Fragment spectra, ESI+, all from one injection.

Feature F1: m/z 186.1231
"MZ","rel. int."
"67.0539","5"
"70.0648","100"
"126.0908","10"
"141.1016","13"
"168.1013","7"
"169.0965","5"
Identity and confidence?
Fragment formulas: 169.0965 C8H13N2O2+, 141.1016 C7H13N2O+, 126.0908 C7H12NO+, 70.0648 C4H8N+, 67.0539 C5H7+. The ion is C8H16N3O2+. Class: Carboxylic acids and derivatives. Elutes at 8.3 min. Energy setting: 35.

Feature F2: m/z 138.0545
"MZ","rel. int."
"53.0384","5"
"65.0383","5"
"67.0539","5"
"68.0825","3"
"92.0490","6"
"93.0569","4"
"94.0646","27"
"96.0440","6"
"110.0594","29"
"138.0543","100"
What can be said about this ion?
Fragments: 110.0594 C6H8NO+, 96.0440 C5H6NO+, 94.0646 C6H8N+, 92.0490 C6H6N+. The ion is C7H8NO2+. Class: Pyridines and derivatives. Elutes at 8.8 min. Energy setting: 35.

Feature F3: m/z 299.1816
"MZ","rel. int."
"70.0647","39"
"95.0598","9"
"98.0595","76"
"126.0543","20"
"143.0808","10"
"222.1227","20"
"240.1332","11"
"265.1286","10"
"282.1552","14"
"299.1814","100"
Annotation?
Assigned ions: 222.1227 C11H16N3O2+, 126.0543 C6H8NO2+, 98.0595 C5H8NO+, 70.0647 C4H8N+. C12H23N6O3+; most likely C12H22N6O3 as [M+H]+. No structure assigned. Class: Carboxylic acids and derivatives. Elutes at 8.9 min. Energy setting: 35.
Chance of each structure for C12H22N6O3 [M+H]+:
- NC(=O)C(CCCN=C(N)N)NC(=O)CN1CCCC1=O (in silico) 9%
- NC(=O)C(CCCN=C(N)N)NC(=O)C1CCCN1C=O (in silico) 5%
- none of these 86%

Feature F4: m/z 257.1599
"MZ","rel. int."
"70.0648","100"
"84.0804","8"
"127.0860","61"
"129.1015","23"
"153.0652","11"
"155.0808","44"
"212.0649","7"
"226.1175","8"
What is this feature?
Fragment formulas: 127.0860 C6H11N2O+, 70.0648 C4H8N+. C11H21N4O3+; most likely C11H20N4O3 as [M+H]+. No structure assigned. Elutes at 8.8 min. Energy setting: 35.
Chance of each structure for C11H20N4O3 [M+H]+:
- CNC(=O)C(C)NC(=O)C1CCCN1C(=O)CN (in silico) 10%
- none of these 90%

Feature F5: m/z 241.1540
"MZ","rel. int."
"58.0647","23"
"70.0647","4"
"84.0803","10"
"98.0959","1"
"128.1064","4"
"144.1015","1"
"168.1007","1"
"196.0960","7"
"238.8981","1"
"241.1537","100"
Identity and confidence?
Fragment formulas: 196.0960 C10H14NO3+, 84.0803 C5H10N+, 58.0647 C3H8N+. The ion is C12H21N2O3+. Class: Carboxylic acids and derivatives. Elutes at 8.7 min. Energy setting: 35.
Chance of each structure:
- N,N-dimethyl-prolyl-proline, C[N+]1(C)CCCC1C(=O)N1CCCC1C(=O)O as [M]+ 30%
- CN(C)CCC=CC(=O)N1CCCC1C(=O)O as [M+H]+ (in silico) 3%
- none of these 67%

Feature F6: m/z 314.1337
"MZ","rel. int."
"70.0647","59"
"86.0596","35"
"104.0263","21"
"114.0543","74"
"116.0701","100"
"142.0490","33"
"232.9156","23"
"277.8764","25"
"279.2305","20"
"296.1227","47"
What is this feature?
Peaks explained: 296.1227 C13H18N3O5+, 116.0701 C5H10NO2+, 114.0543 C5H8NO2+, 70.0647 C4H8N+. C13H20N3O6+; most likely C13H19N3O6 as [M+H]+. No structure assigned. Class: Carboxylic acids and derivatives. Elutes at 9.1 min. Energy setting: 35.

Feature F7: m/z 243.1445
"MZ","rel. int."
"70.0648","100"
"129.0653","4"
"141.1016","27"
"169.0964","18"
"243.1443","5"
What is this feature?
Fragments: 141.1016 C7H13N2O+, 70.0648 C4H8N+. C10H19N4O3+; most likely C10H18N4O3 as [M+H]+. No structure assigned. Class: Carboxylic acids and derivatives. Elutes at 9.2 min. Energy setting: 35.
Chance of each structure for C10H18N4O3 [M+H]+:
- CC(NC(=O)C1CCCN1)C(=O)NCC(N)=O (in silico) 23%
- none of these 77%

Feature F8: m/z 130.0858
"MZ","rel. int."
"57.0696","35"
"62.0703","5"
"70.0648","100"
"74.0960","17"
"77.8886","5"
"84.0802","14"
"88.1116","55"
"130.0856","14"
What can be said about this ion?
Assigned ions: 84.0802 C5H10N+, 74.0960 C4H12N+, 70.0648 C4H8N+, 57.0696 C4H9+. C6H12NO2+; most likely C6H11NO2 as [M+H]+. No structure assigned. Elutes at 8.6 min. Energy setting: 35.
Chance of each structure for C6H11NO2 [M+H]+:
- 2-iminohexanoic acid, CCCCC(=N)C(=O)O 4%
- 2-imino-3-methylpentanoic acid, CCC(C)C(=N)C(=O)O 4%
- Pipecolic acid, O=C(O)C1CCCCN1 3%
- none of these 89%

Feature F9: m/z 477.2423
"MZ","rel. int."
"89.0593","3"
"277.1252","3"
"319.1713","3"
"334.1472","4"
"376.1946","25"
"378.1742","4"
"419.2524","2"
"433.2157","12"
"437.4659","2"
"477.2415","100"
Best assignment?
Not annotated. Elutes at 9.0 min. Energy setting: 35.

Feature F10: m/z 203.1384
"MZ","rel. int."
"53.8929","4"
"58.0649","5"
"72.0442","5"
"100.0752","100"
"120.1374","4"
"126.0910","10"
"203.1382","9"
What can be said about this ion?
Fragments: 126.0910 C7H12NO+, 100.0752 C5H10NO+, 72.0442 C3H6NO+, 58.0649 C3H8N+. The ion is C9H19N2O3+. Elutes at 8.3 min. Energy setting: 35.

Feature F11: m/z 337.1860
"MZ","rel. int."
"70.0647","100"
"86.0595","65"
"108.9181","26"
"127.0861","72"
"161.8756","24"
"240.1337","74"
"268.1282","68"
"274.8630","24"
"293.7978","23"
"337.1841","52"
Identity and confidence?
Fragments: 268.1282 C12H18N3O4+, 240.1337 C11H18N3O3+, 127.0861 C6H11N2O+, 70.0647 C4H8N+. C16H25N4O4+; most likely C16H24N4O4 as [M+H]+. No structure assigned. Class: Carboxylic acids and derivatives. Elutes at 8.5 min. Energy setting: 35.

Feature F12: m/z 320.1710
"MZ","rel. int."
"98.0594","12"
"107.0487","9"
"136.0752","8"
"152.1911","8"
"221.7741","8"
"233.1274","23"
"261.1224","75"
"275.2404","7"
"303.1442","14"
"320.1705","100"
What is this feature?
Main product ions: 303.1442 C15H19N4O3+, 261.1224 C14H17N2O3+, 233.1274 C13H17N2O2+. C15H22N5O3+; most likely C15H21N5O3 as [M+H]+. No structure assigned. Elutes at 8.7 min. Energy setting: 35.
Chance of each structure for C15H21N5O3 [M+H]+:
- N=C(N)NCCCC1NC(=O)C(Cc2ccc(O)cc2)NC1=O 45%
- none of these 55%

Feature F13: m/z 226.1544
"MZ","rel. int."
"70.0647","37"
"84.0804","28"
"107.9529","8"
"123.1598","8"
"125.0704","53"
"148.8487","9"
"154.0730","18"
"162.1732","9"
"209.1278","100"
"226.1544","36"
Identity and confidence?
Fragments: 209.1278 C11H17N2O2+, 125.0704 C6H9N2O+. C11H20N3O2+; most likely C11H19N3O2 as [M+H]+. No structure assigned. Class: Carboxylic acids and derivatives. Elutes at 8.4 min. Energy setting: 35.
Chance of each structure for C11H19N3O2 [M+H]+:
- NCCCCC1NC(=O)C2CCCN2C1=O 30%
- none of these 70%

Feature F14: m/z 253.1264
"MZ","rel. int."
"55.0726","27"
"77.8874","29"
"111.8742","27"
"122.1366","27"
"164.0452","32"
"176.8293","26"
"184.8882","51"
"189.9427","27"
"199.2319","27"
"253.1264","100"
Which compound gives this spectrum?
Not annotated. Elutes at 9.0 min. Energy setting: 35.

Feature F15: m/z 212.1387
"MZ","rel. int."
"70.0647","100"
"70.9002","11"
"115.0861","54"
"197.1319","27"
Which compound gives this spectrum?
Assigned ions: 115.0861 C5H11N2O+, 70.0647 C4H8N+. The ion is C10H18N3O2+. Class: Carboxylic acids and derivatives. Elutes at 8.3 min. Energy setting: 35.

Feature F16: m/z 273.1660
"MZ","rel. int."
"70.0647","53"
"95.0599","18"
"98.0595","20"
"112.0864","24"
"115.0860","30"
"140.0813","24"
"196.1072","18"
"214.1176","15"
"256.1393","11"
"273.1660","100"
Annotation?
Fragment formulas: 140.0813 C6H10N3O+, 115.0860 C5H11N2O+, 112.0864 C5H10N3+, 70.0647 C4H8N+. C10H21N6O3+; most likely C10H20N6O3 as [M+H]+. No structure assigned. Class: Carboxylic acids and derivatives. Elutes at 9.1 min. Energy setting: 35.

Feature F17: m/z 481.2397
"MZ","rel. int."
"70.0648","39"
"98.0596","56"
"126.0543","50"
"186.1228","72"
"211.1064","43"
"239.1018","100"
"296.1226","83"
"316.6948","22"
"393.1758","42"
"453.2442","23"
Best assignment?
Fragment formulas: 296.1226 C13H18N3O5+, 186.1228 C8H16N3O2+, 98.0596 C5H8NO+. C21H33N6O7+; most likely C21H32N6O7 as [M+H]+. No structure assigned. Elutes at 8.3 min. Energy setting: 35.
Chance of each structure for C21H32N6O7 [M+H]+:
- CC(NC(=O)C1CCCN1C(=O)CNC(=O)C1CC(O)CN1C(=O)C1CCCN1C=O)C(N)=O (in silico) 22%
- none of these 78%

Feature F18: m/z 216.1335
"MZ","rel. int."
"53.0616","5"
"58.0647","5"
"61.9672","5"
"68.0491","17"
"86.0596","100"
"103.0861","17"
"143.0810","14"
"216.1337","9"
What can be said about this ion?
Fragments: 143.0810 C6H11N2O2+, 103.0861 C4H11N2O+, 86.0596 C4H8NO+, 68.0491 C4H6N+, 58.0647 C3H8N+. C9H18N3O3+; most likely C9H17N3O3 as [M+H]+. No structure assigned. Elutes at 8.3 min. Energy setting: 35.
Chance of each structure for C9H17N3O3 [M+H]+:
- CCNC(=O)CNC(=O)C1CC(O)CN1 43%
- CN(C)C(=O)CNC(=O)C1CC(O)CN1 36%
- none of these 21%

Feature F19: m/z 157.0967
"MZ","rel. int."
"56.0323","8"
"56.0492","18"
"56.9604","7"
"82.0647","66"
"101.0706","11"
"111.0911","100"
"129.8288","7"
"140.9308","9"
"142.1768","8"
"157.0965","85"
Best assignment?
Main product ions: 111.0911 C6H11N2+, 82.0647 C5H8N+, 56.0492 C3H6N+. The ion is C7H13N2O2+. Class: Carboxylic acids and derivatives. Possibly formed in the source. Elutes at 8.9 min. Energy setting: 35.

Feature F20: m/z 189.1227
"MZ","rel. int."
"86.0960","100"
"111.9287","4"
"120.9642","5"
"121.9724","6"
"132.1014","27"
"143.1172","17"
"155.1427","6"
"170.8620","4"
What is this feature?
Fragment formulas: 143.1172 C7H15N2O+, 132.1014 C6H14NO2+, 86.0960 C5H12N+. C8H17N2O3+; most likely C8H16N2O3 as [M+H]+. No structure assigned. Elutes at 8.7 min. Energy setting: 35.
Chance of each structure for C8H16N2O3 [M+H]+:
- Gly-Ile, CCC(C)C(NC(=O)CN)C(=O)O 15%
- Gly-Leu, CC(C)CC(NC(=O)CN)C(=O)O 12%
- none of these 73%

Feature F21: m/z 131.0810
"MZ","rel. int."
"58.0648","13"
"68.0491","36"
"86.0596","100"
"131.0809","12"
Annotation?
Main product ions: 86.0596 C4H8NO+, 68.0491 C4H6N+, 58.0648 C3H8N+. C5H11N2O2+; most likely C5H10N2O2 as [M+H]+. No structure assigned. Elutes at 9.0 min. Energy setting: 35.
Chance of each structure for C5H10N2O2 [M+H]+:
- 4-hydroxypyrrolidine-2-carboxamide, NC(=O)C1CC(O)CN1 28%
- N-(3-hydroxypyrrolidin-2-yl)formamide, O=CNC1NCCC1O 3%
- none of these 69%

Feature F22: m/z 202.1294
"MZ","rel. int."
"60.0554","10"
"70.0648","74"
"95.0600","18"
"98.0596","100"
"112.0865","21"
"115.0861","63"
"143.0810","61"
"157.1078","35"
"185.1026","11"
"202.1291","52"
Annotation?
Main product ions: 157.1078 C6H13N4O+, 143.0810 C6H11N2O2+, 115.0861 C5H11N2O+, 112.0865 C5H10N3+, 98.0596 C5H8NO+, 70.0648 C4H8N+. C7H16N5O2+; most likely C7H15N5O2 as [M+H]+. No structure assigned. Class: Carboxylic acids and derivatives. Elutes at 9.2 min. Energy setting: 35.
Chance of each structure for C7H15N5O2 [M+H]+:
- NC(N)=NCCCC(N)C(=O)NC=O (in silico) 8%
- 5-(diaminomethylideneamino)-2-formamidopentanamide, NC(=O)C(CCCN=C(N)N)NC=O (in silico) 7%
- 2-(diaminomethylideneamino)-5-formamidopentanamide, NC(=O)C(CCCNC=O)N=C(N)N 3%
- none of these 82%

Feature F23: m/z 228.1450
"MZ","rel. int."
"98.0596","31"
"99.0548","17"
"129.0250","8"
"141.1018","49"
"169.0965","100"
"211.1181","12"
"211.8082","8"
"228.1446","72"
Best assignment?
Fragments: 211.1181 C9H15N4O2+, 169.0965 C8H13N2O2+, 141.1018 C7H13N2O+, 99.0548 C4H7N2O+, 98.0596 C5H8NO+. C9H18N5O2+; most likely C9H17N5O2 as [M+H]+. No structure assigned. Class: Carboxylic acids and derivatives. Elutes at 8.8 min. Energy setting: 35.
Chance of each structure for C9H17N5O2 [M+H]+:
- CC1NC(=O)C(CCCNC(=N)N)NC1=O (in silico) 15%
- none of these 85%

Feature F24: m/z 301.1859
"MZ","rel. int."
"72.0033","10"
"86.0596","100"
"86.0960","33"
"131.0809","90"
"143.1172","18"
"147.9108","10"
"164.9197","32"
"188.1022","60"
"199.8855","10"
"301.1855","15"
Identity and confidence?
Assigned ions: 131.0809 C5H11N2O2+, 86.0596 C4H8NO+. C13H25N4O4+; most likely C13H24N4O4 as [M+H]+. No structure assigned. Class: Carboxylic acids and derivatives. Elutes at 9.1 min. Energy setting: 35.
Chance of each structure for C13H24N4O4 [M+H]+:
- CC(C)CC(N)C(=O)NCC(=O)N1CC(O)CC1C(N)=O (in silico) 14%
- CCC(C)C(N)C(=O)NCC(=O)N1CC(O)CC1C(N)=O (in silico) 8%
- none of these 78%

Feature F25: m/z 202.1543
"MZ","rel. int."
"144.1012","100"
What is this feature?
The ion is C9H20N3O2+. Elutes at 8.4 min. Energy setting: 35.

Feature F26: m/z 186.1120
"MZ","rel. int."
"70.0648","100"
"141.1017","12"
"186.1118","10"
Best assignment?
C9H16NO3+; most likely C9H15NO3 as [M+H]+. No structure assigned. Elutes at 8.3 min. Energy setting: 35.

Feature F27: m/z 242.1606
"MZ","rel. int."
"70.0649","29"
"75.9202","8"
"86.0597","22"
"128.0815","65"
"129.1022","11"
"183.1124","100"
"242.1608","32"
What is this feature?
Assigned ions: 183.1124 C9H15N2O2+, 128.0815 C5H10N3O+, 70.0649 C4H8N+. C10H20N5O2+; most likely C10H19N5O2 as [M+H]+. No structure assigned. Class: Carboxylic acids and derivatives. Elutes at 8.3 min. Energy setting: 35.
Chance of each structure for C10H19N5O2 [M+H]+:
- NC(=O)C1CCCN1C(=O)CCCN=C(N)N (in silico) 15%
- NC(N)=NCCCC(=O)NC(=O)C1CCCN1 (in silico) 4%
- NC(N)=NCCCC(=O)NC1CCCNC1=O (in silico) 3%
- none of these 78%

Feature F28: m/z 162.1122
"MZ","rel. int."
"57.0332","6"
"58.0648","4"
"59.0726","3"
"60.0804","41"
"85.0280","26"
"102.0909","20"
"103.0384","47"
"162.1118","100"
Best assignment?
Fragments: 103.0384 C4H7O3+, 85.0280 C4H5O2+, 60.0804 C3H10N+. The ion is C7H16NO3+. Class: Organonitrogen compounds. Elutes at 8.7 min. Energy setting: 35.

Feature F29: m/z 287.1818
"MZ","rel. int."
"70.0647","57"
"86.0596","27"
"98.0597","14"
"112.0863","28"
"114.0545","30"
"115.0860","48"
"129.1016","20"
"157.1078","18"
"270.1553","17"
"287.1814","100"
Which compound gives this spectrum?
Peaks explained: 129.1016 C6H13N2O+, 115.0860 C5H11N2O+, 114.0545 C5H8NO2+, 112.0863 C5H10N3+, 86.0596 C4H8NO+, 70.0647 C4H8N+. C11H23N6O3+; most likely C11H22N6O3 as [M+H]+. No structure assigned. Class: Carboxylic acids and derivatives. Elutes at 9.0 min. Energy setting: 35.

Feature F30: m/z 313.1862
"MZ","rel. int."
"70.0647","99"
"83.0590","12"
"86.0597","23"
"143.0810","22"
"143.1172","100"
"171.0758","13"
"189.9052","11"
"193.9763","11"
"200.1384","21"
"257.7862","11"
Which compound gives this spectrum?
Peaks explained: 143.1172 C7H15N2O+, 70.0647 C4H8N+. C14H25N4O4+; most likely C14H24N4O4 as [M+H]+. No structure assigned. Class: Carboxylic acids and derivatives. Elutes at 8.6 min. Energy setting: 35.

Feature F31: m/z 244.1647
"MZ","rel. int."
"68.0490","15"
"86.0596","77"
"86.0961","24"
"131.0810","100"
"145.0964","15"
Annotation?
Fragment formulas: 131.0810 C5H11N2O2+, 86.0961 C5H12N+, 86.0596 C4H8NO+, 68.0490 C4H6N+. C11H22N3O3+; most likely C11H21N3O3 as [M+H]+. No structure assigned. Class: Carboxylic acids and derivatives. Elutes at 8.5 min. Energy setting: 35.
Chance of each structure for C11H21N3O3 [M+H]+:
- CCC(C)C(N)C(=O)N1CC(O)CC1C(N)=O 7%
- CC(C)CC(N)C(=O)N1CC(O)CC1C(N)=O (in silico) 3%
- none of these 90%

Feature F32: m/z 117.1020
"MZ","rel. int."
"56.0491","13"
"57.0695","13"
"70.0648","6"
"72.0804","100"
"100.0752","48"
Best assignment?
Main product ions: 100.0752 C5H10NO+, 72.0804 C4H10N+. The ion is C5H13N2O+. Elutes at 8.7 min. Energy setting: 35.
Chance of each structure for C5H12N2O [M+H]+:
- N-(4-aminobutyl)formamide, NCCCCNC=O (in silico) 13%
- none of these 87%

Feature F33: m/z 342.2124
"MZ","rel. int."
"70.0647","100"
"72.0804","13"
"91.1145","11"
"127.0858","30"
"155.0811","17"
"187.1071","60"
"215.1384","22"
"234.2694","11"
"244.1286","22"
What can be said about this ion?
The ion is C15H28N5O4+. This ion alone may not settle the call. Elutes at 9.2 min. Energy setting: 35.

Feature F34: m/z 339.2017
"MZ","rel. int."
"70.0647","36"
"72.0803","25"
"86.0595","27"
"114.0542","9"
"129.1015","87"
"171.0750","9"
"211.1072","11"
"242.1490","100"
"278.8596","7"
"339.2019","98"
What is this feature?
Fragment formulas: 242.1490 C11H20N3O3+, 129.1015 C6H13N2O+, 70.0647 C4H8N+. C16H27N4O4+; most likely C16H26N4O4 as [M+H]+. No structure assigned. Class: Carboxylic acids and derivatives. Elutes at 8.8 min. Energy setting: 35.

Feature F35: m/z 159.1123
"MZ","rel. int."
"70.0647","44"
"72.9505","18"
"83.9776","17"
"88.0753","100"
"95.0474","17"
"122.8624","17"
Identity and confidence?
Main product ions: 88.0753 C4H10NO+, 70.0647 C4H8N+. The ion is C7H15N2O2+. Elutes at 8.7 min. Energy setting: 35.

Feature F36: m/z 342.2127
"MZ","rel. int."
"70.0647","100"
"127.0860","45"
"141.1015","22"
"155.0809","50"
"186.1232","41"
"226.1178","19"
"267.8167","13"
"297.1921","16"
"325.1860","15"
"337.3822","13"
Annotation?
Main product ions: 155.0809 C7H11N2O2+, 70.0647 C4H8N+. C15H28N5O4+; most likely C15H27N5O4 as [M+H]+. No structure assigned. Class: Polypeptides. Elutes at 8.6 min. Energy setting: 35.

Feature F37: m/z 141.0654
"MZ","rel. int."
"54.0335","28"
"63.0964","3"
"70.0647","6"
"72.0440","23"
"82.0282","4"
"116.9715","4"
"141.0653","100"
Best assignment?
Peaks explained: 82.0282 C4H4NO+, 72.0440 C3H6NO+, 70.0647 C4H8N+, 54.0335 C3H4N+. C6H9N2O2+; most likely C6H8N2O2 as [M+H]+. No structure assigned. Elutes at 9.1 min. Energy setting: 35.

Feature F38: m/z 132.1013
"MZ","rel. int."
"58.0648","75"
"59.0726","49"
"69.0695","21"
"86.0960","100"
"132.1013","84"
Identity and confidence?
Fragment formulas: 86.0960 C5H12N+, 69.0695 C5H9+, 58.0648 C3H8N+. C6H14NO2+; most likely C6H13NO2 as [M+H]+. No structure assigned. Elutes at 8.3 min. Energy setting: 35.
Chance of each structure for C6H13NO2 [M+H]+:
- Alanine betaine, CC(C(=O)[O-])[N+](C)(C)C 25%
- Leucine, CC(C)CC(N)C(=O)O 6%
- Isoleucine, CCC(C)C(N)C(=O)O 6%
- none of these 63%

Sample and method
Mass spectrometer: Obitrap ID-X Tribrid
Method: HILIC, positive ESI, metabolomics
Run type: pooled QC
Sample metadata: material: Bone
Project: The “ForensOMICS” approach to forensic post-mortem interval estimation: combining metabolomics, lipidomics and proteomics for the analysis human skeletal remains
